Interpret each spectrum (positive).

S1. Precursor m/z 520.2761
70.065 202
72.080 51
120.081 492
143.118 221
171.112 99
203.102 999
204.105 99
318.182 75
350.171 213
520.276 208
Likely formula C25H37N5O7 ([M+H]+, ion C25H38N5O7+). Likely class: Polypeptides. Estimated probability 0.99. Retention time: 293 s.
Structure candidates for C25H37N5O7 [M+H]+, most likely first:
CC(N)C(=O)NC(C(=O)NC(Cc1ccccc1)C(=O)N1CCCC1C(=O)NC(CO)C(=O)O)C(C)C (in silico) 0.14
none of these 0.86
Peak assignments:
520.276 C25H38N5O7+ precursor
350.171 C17H24N3O5+ (C8H14N2O2 lost)
203.102 C8H15N2O4+
171.112 C8H15N2O2+
143.118 C7H15N2O+
120.081 C8H10N+
72.080 C4H10N+
70.065 C4H8N+

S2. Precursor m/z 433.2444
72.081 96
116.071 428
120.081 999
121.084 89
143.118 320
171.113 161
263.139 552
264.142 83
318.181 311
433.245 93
Likely formula C22H32N4O5 ([M+H]+, ion C22H33N4O5+). Likely class: Polypeptides. Estimated probability 0.97. Retention time: 309 s.
Structure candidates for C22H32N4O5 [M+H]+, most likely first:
CC(N)C(=O)NC(C(=O)NC(Cc1ccccc1)C(=O)N1CCCC1C(=O)O)C(C)C (in silico) 0.14
none of these 0.86
Peak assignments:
433.245 C22H33N4O5+ precursor
318.181 C17H24N3O3+ (C5H9NO2 lost)
263.139 C14H19N2O3+ (C8H14N2O2 lost)
171.113 C8H15N2O2+
143.118 C7H15N2O+
120.081 C8H10N+
116.071 C5H10NO2+
72.081 C4H10N+

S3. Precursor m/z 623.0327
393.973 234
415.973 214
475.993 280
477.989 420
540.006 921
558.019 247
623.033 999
Unknown. Retention time: 314 s.

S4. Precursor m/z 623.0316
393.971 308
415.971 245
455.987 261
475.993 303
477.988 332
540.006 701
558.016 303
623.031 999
No confident match or formula. Retention time: 320 s.

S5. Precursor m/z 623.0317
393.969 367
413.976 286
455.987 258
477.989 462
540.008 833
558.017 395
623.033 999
No confident match or formula. Retention time: 338 s.

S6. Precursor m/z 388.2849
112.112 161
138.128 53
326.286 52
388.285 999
Composition C24H38NO3+; not identified further. Estimated probability 0.98. Retention time: 343 s.
Peak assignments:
388.285 C24H38NO3+ precursor
326.286 C23H36N+ (CH2O3 lost)
138.128 C9H16N+
112.112 C7H14N+

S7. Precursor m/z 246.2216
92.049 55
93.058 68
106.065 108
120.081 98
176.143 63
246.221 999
Composition C17H28N+; not identified further. Likely class: Pyridines and derivatives. Estimated probability 0.99. Retention time: 444 s.
Peak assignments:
246.221 C17H28N+ precursor
176.143 C12H18N+ (C5H10 lost)
120.081 C8H10N+ (C9H18 lost)
106.065 C7H8N+ (C10H20 lost)
92.049 C6H6N+ (C11H22 lost)

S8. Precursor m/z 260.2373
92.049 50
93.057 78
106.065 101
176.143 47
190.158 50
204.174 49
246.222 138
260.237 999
Composition C18H30N+; not identified further. Likely class: Pyridines and derivatives. Estimated probability 1.00. Retention time: 473 s.
Peak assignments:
260.237 C18H30N+ precursor
246.222 C17H28N+ (CH2 lost)
204.174 C14H22N+ (C4H8 lost)
190.158 C13H20N+ (C5H10 lost)
176.143 C12H18N+ (C6H12 lost)
106.065 C7H8N+ (C11H22 lost)
92.049 C6H6N+ (C12H24 lost)

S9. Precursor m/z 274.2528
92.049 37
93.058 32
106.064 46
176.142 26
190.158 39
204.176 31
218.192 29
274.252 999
Likely formula C19H31N ([M+H]+, ion C19H32N+). Likely class: Pyridines and derivatives. Estimated probability 0.87. Retention time: 500 s.
Structure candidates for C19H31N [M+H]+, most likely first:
CCCCCC=CCCCCCCCc1cccnc1 (in silico) 0.13
none of these 0.87
Peak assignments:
274.252 C19H32N+ precursor
204.176 C14H22N+ (C5H10 lost)
190.158 C13H20N+ (C6H12 lost)
176.142 C12H18N+ (C7H14 lost)
106.064 C7H8N+ (C12H24 lost)
92.049 C6H6N+ (C13H26 lost)

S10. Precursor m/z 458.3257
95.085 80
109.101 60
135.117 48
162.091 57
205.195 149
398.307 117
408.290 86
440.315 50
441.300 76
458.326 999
Composition C28H44NO4+; not identified further. Estimated probability 0.98. Retention time: 556 s.
Peak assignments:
458.326 C28H44NO4+ precursor
441.300 C28H41O4+ (NH3 lost)
440.315 C28H42NO3+ (H2O lost)
408.290 C27H38NO2+ (CH6O2 lost)
398.307 C26H40NO2+ (C2H4O2 lost)
162.091 C10H12NO+
109.101 C8H13+
95.085 C7H11+

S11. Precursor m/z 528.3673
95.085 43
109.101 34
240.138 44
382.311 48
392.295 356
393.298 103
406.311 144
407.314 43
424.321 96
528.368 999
Likely formula C32H49NO5 ([M+H]+, ion C32H50NO5+). Estimated probability 0.92. Retention time: 567 s.
Peak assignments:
528.368 C32H50NO5+ precursor
424.321 C28H42NO2+ (C4H8O3 lost)
406.311 C28H40NO+ (C4H10O4 lost)
392.295 C27H38NO+ (C5H12O4 lost)
382.311 C26H40NO+ (C6H10O4 lost)
240.138 C16H18NO+
109.101 C8H13+
95.085 C7H11+

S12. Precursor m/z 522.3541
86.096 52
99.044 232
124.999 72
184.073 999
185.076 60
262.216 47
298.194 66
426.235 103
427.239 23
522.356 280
Composition C26H53NO7P+; not identified further. Likely class: Glycerophospholipids. Estimated probability 1.00. Retention time: 598 s.
Peak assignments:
522.356 C26H53NO7P+ precursor
262.216 C17H28NO+
184.073 C5H15NO4P+
124.999 C2H6O4P+
99.044 C5H7O2+
86.096 C5H12N+

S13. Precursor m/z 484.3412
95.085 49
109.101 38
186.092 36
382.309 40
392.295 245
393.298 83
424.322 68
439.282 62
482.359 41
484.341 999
Likely formula C30H45NO4 ([M+H]+, ion C30H46NO4+). Estimated probability 0.93. Retention time: 607 s.
Peak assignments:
484.341 C30H46NO4+ precursor
439.282 C28H39O4+ (C2H7N lost)
424.322 C28H42NO2+ (C2H4O2 lost)
392.295 C27H38NO+ (C3H8O3 lost)
382.309 C26H40NO+ (C4H6O3 lost)
186.092 C12H12NO+
109.101 C8H13+
95.085 C7H11+

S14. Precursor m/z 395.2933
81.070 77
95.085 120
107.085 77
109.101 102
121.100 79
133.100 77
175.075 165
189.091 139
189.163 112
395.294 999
Ion formula probably C27H39O2+. Estimated probability 0.82. Retention time: 608 s.
Peak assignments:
395.294 C27H39O2+ precursor
189.163 C14H21+
189.091 C12H13O2+
175.075 C11H11O2+
133.100 C10H13+
109.101 C8H13+
107.085 C8H11+
95.085 C7H11+
81.070 C6H9+

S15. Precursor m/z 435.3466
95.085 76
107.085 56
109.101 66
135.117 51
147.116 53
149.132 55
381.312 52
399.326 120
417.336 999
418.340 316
Composition C27H47O4+; not identified further. Estimated probability 0.99. Retention time: 615 s.
Peak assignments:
417.336 C27H45O3+ (H2O lost)
399.326 C27H43O2+ (2 H2O lost)
381.312 C27H41O+ (3 H2O lost)
149.132 C11H17+
147.116 C11H15+
109.101 C8H13+
107.085 C8H11+
95.085 C7H11+

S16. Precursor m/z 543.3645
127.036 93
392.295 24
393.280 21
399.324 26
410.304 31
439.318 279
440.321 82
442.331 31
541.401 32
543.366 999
Likely formula C31H52O6 ([M+Na]+, ion C31H52NaO6+). Estimated probability 0.94. Retention time: 620 s.
Peak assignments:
543.366 C31H52NaO6+ precursor
127.036 C4H8NaO3+

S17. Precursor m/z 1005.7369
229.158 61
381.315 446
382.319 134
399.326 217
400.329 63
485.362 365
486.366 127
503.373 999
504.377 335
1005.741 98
No confident match or formula. Retention time: 621 s.

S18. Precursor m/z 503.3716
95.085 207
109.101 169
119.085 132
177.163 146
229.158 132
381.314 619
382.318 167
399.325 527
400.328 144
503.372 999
Composition C31H51O5+; not identified further. Estimated probability 0.99. Retention time: 625 s.
Peak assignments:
503.372 C31H51O5+ precursor
399.325 C27H43O2+ (C4H8O3 lost)
381.314 C27H41O+ (C4H10O4 lost)
229.158 C16H21O+
177.163 C13H21+
119.085 C9H11+
109.101 C8H13+
95.085 C7H11+

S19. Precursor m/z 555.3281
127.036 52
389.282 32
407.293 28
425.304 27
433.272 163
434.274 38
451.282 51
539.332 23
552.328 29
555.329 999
Likely formula C31H48O7 ([M+Na]+, ion C31H48NaO7+). Estimated probability 0.97. Retention time: 653 s.
Peak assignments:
555.329 C31H48NaO7+ precursor
127.036 C4H8NaO3+

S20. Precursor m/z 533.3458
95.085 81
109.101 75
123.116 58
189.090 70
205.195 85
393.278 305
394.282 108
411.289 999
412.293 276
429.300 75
Likely formula C31H48O7 ([M+H]+, ion C31H49O7+). Likely class: Steroids and steroid derivatives. Estimated probability 0.95. Retention time: 656 s.
Peak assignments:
429.300 C27H41O4+ (C4H8O3 lost)
411.289 C27H39O3+ (C4H10O4 lost)
189.090 C12H13O2+
109.101 C8H13+
95.085 C7H11+

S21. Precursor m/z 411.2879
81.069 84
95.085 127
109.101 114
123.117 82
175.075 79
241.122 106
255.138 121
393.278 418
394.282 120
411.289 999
Composition C27H39O3+; not identified further. Estimated probability 0.98. Retention time: 661 s.
Peak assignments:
411.289 C27H39O3+ precursor
393.278 C27H37O2+ (H2O lost)
255.138 C17H19O2+ (C10H20O lost)
241.122 C16H17O2+ (C11H22O lost)
175.075 C11H11O2+
109.101 C8H13+
95.085 C7H11+
81.069 C6H9+

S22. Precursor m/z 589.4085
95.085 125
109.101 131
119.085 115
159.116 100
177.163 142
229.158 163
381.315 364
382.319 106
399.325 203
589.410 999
Composition C35H57O7+; not identified further. Estimated probability 0.99. Retention time: 666 s.
Peak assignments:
589.410 C35H57O7+ precursor
399.325 C27H43O2+ (C8H14O5 lost)
381.315 C27H41O+
229.158 C16H21O+
177.163 C13H21+
159.116 C12H15+
119.085 C9H11+
109.101 C8H13+
95.085 C7H11+

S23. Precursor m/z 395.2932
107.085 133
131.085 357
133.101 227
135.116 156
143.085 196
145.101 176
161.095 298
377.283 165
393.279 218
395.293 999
Level 4: C27H39O2+. Retention time: 668 s.
Peak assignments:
395.293 C27H39O2+ precursor
377.283 C27H37O+ (H2O lost)
161.095 C11H13O+
145.101 C11H13+
143.085 C11H11+
133.101 C10H13+
131.085 C10H11+
107.085 C8H11+

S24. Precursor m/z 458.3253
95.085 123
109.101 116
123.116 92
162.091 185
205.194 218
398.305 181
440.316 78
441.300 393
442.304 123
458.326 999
Composition C28H44NO4+; not identified further. Estimated probability 0.98. Retention time: 678 s.
Peak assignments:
458.326 C28H44NO4+ precursor
441.300 C28H41O4+ (NH3 lost)
440.316 C28H42NO3+ (H2O lost)
398.305 C26H40NO2+ (C2H4O2 lost)
162.091 C10H12NO+
109.101 C8H13+
95.085 C7H11+

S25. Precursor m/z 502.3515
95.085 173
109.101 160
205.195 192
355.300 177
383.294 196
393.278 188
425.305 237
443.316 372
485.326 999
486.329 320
Composition C30H48NO5+; not identified further. Estimated probability 0.99. Retention time: 683 s.
Peak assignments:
485.326 C30H45O5+ (NH3 lost)
443.316 C28H43O4+ (C2H5NO lost)
425.305 C28H41O3+ (C2H7NO2 lost)
393.278 C27H37O2+ (C3H11NO3 lost)
383.294 C26H39O2+ (C4H9NO3 lost)
355.300 C25H39O+ (C5H9NO4 lost)
109.101 C8H13+
95.085 C7H11+

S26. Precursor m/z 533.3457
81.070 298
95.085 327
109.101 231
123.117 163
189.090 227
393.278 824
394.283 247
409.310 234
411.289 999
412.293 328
Likely formula C31H48O7 ([M+H]+, ion C31H49O7+). Likely class: Steroids and steroid derivatives. Estimated probability 0.93. Retention time: 687 s.
Peak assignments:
411.289 C27H39O3+ (C4H10O4 lost)
409.310 C28H41O2+ (C3H8O5 lost)
189.090 C12H13O2+
109.101 C8H13+
95.085 C7H11+
81.070 C6H9+

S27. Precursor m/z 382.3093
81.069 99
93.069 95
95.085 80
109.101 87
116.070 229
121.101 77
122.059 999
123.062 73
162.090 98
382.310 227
Likely formula C26H39NO ([M+H]+, ion C26H40NO+). Likely class: Prenol lipids. Estimated probability 0.97. Retention time: 690 s.
Structure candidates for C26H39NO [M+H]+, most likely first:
CC(C)=CCCC(C)=CCCC(C)=CCCC1(C)CCc2cc(N)ccc2O1 (in silico) 0.12
CC(C)=CCCC(C)=CCCC(C)=CCCC(C)=CCc1cc(N)ccc1O (in silico) 0.03
none of these 0.85
Peak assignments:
382.310 C26H40NO+ precursor
162.090 C10H12NO+
122.059 C7H8NO+
109.101 C8H13+
95.085 C7H11+
93.069 C7H9+
81.069 C6H9+

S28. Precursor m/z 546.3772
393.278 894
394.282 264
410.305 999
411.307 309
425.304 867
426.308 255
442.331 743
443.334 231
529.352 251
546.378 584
Composition C32H52NO6+; not identified further. Another ion of the same compound would help confirm this. Estimated probability 0.91. Retention time: 692 s.
Peak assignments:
546.378 C32H52NO6+ precursor
529.352 C32H49O6+ (NH3 lost)
442.331 C28H44NO3+ (C4H8O3 lost)
425.304 C28H41O3+ (C4H11NO3 lost)
410.305 C27H40NO2+ (C5H12O4 lost)

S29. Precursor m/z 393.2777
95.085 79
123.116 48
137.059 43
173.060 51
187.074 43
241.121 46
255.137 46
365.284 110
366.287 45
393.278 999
Composition C27H37O2+; not identified further. Another ion of the same compound would help confirm this. Estimated probability 0.92. Retention time: 696 s.
Peak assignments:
393.278 C27H37O2+ precursor
365.284 C26H37O+ (CO lost)
255.137 C17H19O2+ (C10H18 lost)
241.121 C16H17O2+ (C11H20 lost)
187.074 C12H11O2+
173.060 C11H9O2+
137.059 C8H9O2+
95.085 C7H11+

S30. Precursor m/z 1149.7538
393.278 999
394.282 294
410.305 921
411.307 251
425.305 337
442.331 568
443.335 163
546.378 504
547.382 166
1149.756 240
No confident match or formula. Retention time: 698 s.

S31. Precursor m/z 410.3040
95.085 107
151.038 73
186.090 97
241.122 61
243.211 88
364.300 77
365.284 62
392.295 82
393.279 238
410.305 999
Composition C27H40NO2+; not identified further. Estimated probability 0.97. Retention time: 699 s.
Peak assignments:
410.305 C27H40NO2+ precursor
393.279 C27H37O2+ (NH3 lost)
392.295 C27H38NO+ (H2O lost)
365.284 C26H37O+ (CH3NO lost)
364.300 C26H38N+ (CH2O2 lost)
243.211 C18H27+ (C9H13NO2 lost)
241.122 C16H17O2+ (C11H23N lost)
186.090 C12H12NO+
95.085 C7H11+

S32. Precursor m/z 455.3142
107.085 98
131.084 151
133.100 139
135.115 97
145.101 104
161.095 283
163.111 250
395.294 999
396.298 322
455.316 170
Composition C29H43O4+; not identified further. Estimated probability 0.93. Retention time: 706 s.
Peak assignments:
455.316 C29H43O4+ precursor
395.294 C27H39O2+ (C2H4O2 lost)
163.111 C11H15O+
161.095 C11H13O+
145.101 C11H13+
133.100 C10H13+
131.084 C10H11+
107.085 C8H11+

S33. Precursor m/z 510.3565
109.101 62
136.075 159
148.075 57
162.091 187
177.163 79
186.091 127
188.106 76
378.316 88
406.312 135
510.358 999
Composition C32H48NO4+; not identified further. Estimated probability 0.94. Retention time: 708 s.
Peak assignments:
510.358 C32H48NO4+ precursor
406.312 C28H40NO+ (C4H8O3 lost)
378.316 C27H40N+ (C5H8O4 lost)
188.106 C12H14NO+
186.091 C12H12NO+
177.163 C13H21+
162.091 C10H12NO+
148.075 C9H10NO+
136.075 C8H10NO+
109.101 C8H13+

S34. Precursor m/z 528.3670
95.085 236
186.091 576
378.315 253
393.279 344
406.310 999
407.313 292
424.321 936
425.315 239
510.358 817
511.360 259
Ion formula probably C32H50NO5+. Estimated probability 0.83. Retention time: 708 s.
Peak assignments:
510.358 C32H48NO4+ (H2O lost)
424.321 C28H42NO2+ (C4H8O3 lost)
406.310 C28H40NO+ (C4H10O4 lost)
393.279 C27H37O2+ (C5H13NO3 lost)
378.315 C27H40N+ (C5H10O5 lost)
186.091 C12H12NO+
95.085 C7H11+

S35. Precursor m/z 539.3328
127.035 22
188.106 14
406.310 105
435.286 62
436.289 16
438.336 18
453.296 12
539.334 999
Likely formula C31H48O6 ([M+Na]+, ion C31H48NaO6+). Another ion of the same compound would help confirm this. Estimated probability 0.91. Retention time: 711 s.
Peak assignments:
539.334 C31H48NaO6+ precursor
127.035 C4H8NaO3+

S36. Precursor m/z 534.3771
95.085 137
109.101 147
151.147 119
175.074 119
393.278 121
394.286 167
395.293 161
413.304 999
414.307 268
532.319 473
Likely formula C31H48O6 ([M+NH4]+, ion C31H52NO6+). Estimated probability 0.97. Retention time: 711 s.
Peak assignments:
413.304 C27H41O3+ (C4H11NO3 lost)
175.074 C11H11O2+
109.101 C8H13+
95.085 C7H11+

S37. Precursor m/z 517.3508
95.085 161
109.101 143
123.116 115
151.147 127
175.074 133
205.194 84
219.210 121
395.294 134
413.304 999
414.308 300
Likely formula C31H48O6 ([M+H]+, ion C31H49O6+). Estimated probability 0.97. Retention time: 712 s.
Peak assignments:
413.304 C27H41O3+ (C4H8O3 lost)
395.294 C27H39O2+ (C4H10O4 lost)
219.210 C16H27+
175.074 C11H11O2+
109.101 C8H13+
95.085 C7H11+

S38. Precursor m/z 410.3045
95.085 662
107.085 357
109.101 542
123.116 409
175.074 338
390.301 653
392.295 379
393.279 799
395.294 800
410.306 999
Formula only (level 4): ion C27H40NO2+; adduct uncertain. Retention time: 732 s.
Peak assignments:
410.306 C27H40NO2+ precursor
393.279 C27H37O2+ (NH3 lost)
392.295 C27H38NO+ (H2O lost)
175.074 C11H11O2+
109.101 C8H13+
107.085 C8H11+
95.085 C7H11+

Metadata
Sample origin: Mycale (sponge)
Study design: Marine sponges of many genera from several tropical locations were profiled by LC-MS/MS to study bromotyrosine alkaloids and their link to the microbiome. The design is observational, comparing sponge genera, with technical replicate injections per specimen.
Run details: material: frozen sponge tissue; extract: dichloromethane-methanol (1:1); setting: Solomon Islands; method: C18 reversed phase, positive ESI, Bruker ImpactII Qq-TOF
Dataset: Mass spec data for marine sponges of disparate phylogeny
